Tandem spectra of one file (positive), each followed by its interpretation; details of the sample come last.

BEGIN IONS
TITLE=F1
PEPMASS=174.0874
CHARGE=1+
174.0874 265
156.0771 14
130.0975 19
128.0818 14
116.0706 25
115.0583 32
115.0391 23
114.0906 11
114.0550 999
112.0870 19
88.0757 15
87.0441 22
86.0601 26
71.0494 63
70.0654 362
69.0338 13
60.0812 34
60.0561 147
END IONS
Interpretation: Ion formula C6H12N3O3+; adduct and structure open. Estimated probability 0.96. Retention 16 s.
Peak assignments: m/z 174.0874 C6H12N3O3+ (precursor) | m/z 114.0550 C5H8NO2+ (CH4N2O lost) | m/z 71.0494 C4H7O+ (C2H5N3O2 lost) | m/z 70.0654 C4H8N+ (C2H4N2O3 lost)

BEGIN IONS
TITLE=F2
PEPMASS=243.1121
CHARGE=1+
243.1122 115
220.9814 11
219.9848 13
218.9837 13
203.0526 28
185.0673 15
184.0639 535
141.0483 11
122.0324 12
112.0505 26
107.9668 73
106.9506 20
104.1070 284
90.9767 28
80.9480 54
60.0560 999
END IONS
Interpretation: No annotation. Retention 17 s.

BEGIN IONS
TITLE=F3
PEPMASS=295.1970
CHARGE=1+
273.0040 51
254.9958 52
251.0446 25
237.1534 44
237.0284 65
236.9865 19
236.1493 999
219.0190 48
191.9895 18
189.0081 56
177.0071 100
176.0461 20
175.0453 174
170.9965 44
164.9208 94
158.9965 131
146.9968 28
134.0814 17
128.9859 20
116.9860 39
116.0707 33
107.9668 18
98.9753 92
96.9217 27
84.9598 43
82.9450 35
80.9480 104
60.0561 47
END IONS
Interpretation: No confident match or formula. Retention 17 s.

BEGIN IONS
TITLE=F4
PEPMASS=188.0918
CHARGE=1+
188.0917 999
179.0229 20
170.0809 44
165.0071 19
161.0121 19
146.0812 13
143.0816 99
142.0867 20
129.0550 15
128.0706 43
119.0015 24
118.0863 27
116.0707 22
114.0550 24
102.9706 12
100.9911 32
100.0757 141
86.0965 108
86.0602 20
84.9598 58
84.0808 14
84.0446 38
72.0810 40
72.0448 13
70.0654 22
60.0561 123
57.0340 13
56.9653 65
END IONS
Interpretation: Likely formula C8H13NO4 ([M+H]+, ion C8H14NO4+). Estimated probability 0.91. Retention 23 s.
Possible structures (probability): 2-(Acetylamino)-2,6-Dideoxy-Alpha-Galactopyranose, CC(=O)NC1C(O)OC(C)C(O)C1O as [M+H-H2O]+ 0.07 | 3-acetamido-4-methyl-2-oxopentanoic acid, CC(=O)NC(C(=O)C(=O)O)C(C)C as [M+H]+ 0.07 | 6-acetamido-2-oxohexanoic acid, CC(=O)NCCCCC(=O)C(=O)O as [M+H]+ 0.05 | something else 0.81
Peak assignments: m/z 188.0917 C8H14NO4+ (precursor) | m/z 170.0809 C8H12NO3+ (H2O lost) | m/z 146.0812 C6H12NO3+ (C2H2O lost) | m/z 142.0867 C7H12NO2+ (CH2O2 lost) | m/z 129.0550 C6H9O3+ (C2H5NO lost) | m/z 128.0706 C6H10NO2+ (C2H4O2 lost) | m/z 118.0863 C5H12NO2+ (C3H2O2 lost) | m/z 116.0707 C5H10NO2+ (C3H4O2 lost) | m/z 114.0550 C5H8NO2+ (C3H6O2 lost) | m/z 100.0757 C5H10NO+ (C3H4O3 lost) | m/z 86.0965 C5H12N+ (C3H2O4 lost) | m/z 86.0602 C4H8NO+ (C4H6O3 lost) | m/z 84.0808 C5H10N+ (C3H4O4 lost) | m/z 84.0446 C4H6NO+ (C4H8O3 lost) | m/z 72.0810 C4H10N+ (C4H4O4 lost) | m/z 72.0448 C3H6NO+ (C5H8O3 lost) | m/z 70.0654 C4H8N+ (C4H6O4 lost) | m/z 57.0340 C3H5O+ (C5H9NO3 lost)

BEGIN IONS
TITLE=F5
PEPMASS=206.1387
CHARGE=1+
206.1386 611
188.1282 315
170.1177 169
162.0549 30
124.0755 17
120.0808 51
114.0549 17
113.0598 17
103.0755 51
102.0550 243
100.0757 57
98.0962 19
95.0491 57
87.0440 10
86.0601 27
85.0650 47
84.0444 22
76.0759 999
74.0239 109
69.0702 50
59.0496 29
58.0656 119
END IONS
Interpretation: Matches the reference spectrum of Dexpanthenol. Formula C9H19NO4, ion [M+H]+, structure CC(C)(CO)C(O)C(=O)NCCCO. Class: Fatty Acyls. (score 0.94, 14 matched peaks). Retention 31 s.
Peak assignments: m/z 206.1386 C9H20NO4+ (precursor) | m/z 188.1282 C9H18NO3+ (H2O lost) | m/z 170.1177 C9H16NO2+ (2 H2O lost) | m/z 124.0755 C7H10NO+ (C2H10O3 lost) | m/z 113.0598 C6H9O2+ (C3H11NO2 lost) | m/z 103.0755 C5H11O2+ (C4H9NO2 lost) | m/z 102.0550 C4H8NO2+ (C5H12O2 lost) | m/z 95.0491 C6H7O+ (C3H13NO3 lost) | m/z 86.0601 C4H8NO+ (C5H12O3 lost) | m/z 85.0650 C5H9O+ (C4H11NO3 lost) | m/z 84.0444 C4H6NO+ (C5H14O3 lost) | m/z 76.0759 C3H10NO+ (C6H10O3 lost) | m/z 74.0239 C2H4NO2+ (C7H16O2 lost) | m/z 69.0702 C5H9+ (C4H11NO4 lost) | m/z 59.0496 C3H7O+ (C6H13NO3 lost) | m/z 58.0656 C3H8N+ (C6H12O4 lost)

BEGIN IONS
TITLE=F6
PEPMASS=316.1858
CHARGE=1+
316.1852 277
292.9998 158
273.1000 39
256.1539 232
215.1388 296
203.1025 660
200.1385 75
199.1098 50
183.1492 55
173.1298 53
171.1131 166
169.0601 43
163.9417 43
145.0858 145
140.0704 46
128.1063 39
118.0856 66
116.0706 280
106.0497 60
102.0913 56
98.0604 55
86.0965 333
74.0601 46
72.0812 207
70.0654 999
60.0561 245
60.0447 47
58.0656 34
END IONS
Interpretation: Likely formula C14H25N3O5 ([M+H]+, ion C14H26N3O5+). Likely class: Polypeptides. Estimated probability 0.94. Retention 33 s.
Peak assignments: m/z 316.1852 C14H26N3O5+ (precursor) | m/z 256.1539 C13H22NO4+ (CH4N2O lost) | m/z 215.1388 C10H19N2O3+ (C4H7NO2 lost) | m/z 203.1025 C8H15N2O4+ (C6H11NO lost) | m/z 200.1385 C9H18N3O2+ (C5H8O3 lost) | m/z 183.1492 C10H19N2O+ (C4H7NO4 lost) | m/z 171.1131 C8H15N2O2+ (C6H11NO3 lost) | m/z 169.0601 C7H9N2O3+ (C7H17NO2 lost) | m/z 145.0858 C7H13O3+ (C7H13N3O2 lost) | m/z 140.0704 C7H10NO2+ (C7H16N2O3 lost) | m/z 118.0856 C5H12NO2+ (C9H14N2O3 lost) | m/z 116.0706 C5H10NO2+ | m/z 106.0497 C3H8NO3+ | m/z 102.0913 C5H12NO+ | m/z 98.0604 C5H8NO+ | m/z 86.0965 C5H12N+ | m/z 74.0601 C3H8NO+ | m/z 72.0812 C4H10N+ | m/z 70.0654 C4H8N+ | m/z 60.0447 C2H6NO+

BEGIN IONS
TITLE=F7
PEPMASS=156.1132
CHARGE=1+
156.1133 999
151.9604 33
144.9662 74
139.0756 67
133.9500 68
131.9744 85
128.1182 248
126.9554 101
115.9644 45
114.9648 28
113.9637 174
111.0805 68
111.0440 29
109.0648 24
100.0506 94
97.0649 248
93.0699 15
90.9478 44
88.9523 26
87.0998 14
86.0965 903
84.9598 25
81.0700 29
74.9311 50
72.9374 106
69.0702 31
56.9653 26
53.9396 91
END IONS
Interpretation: Likely formula C7H13N3O ([M+H]+, ion C7H14N3O+). Estimated probability 0.96. Retention 49 s.
Peak assignments: m/z 156.1133 C7H14N3O+ (precursor) | m/z 128.1182 C6H14N3+ (CO lost) | m/z 100.0506 C3H6N3O+ (C4H8 lost) | m/z 97.0649 C6H9O+ (CH5N3 lost) | m/z 86.0965 C5H12N+ (C2H2N2O lost)

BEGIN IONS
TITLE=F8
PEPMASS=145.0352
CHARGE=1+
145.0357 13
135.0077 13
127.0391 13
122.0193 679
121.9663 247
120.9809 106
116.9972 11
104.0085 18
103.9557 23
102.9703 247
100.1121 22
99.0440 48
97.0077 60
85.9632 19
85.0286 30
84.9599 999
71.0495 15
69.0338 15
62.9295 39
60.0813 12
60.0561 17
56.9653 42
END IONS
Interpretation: Unknown. Retention 61 s.

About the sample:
Source given for the study: environmental samples
Acquired on: Q Exactive
Preparation in this study: C18 reversed-phase UHPLC on a Thermo Q Exactive, positive-mode data-dependent LC-MS/MS.
Study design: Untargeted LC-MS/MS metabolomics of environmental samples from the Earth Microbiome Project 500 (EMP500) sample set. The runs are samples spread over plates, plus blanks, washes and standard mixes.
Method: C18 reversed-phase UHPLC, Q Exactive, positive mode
Dataset: EMP 500 Metabolomics
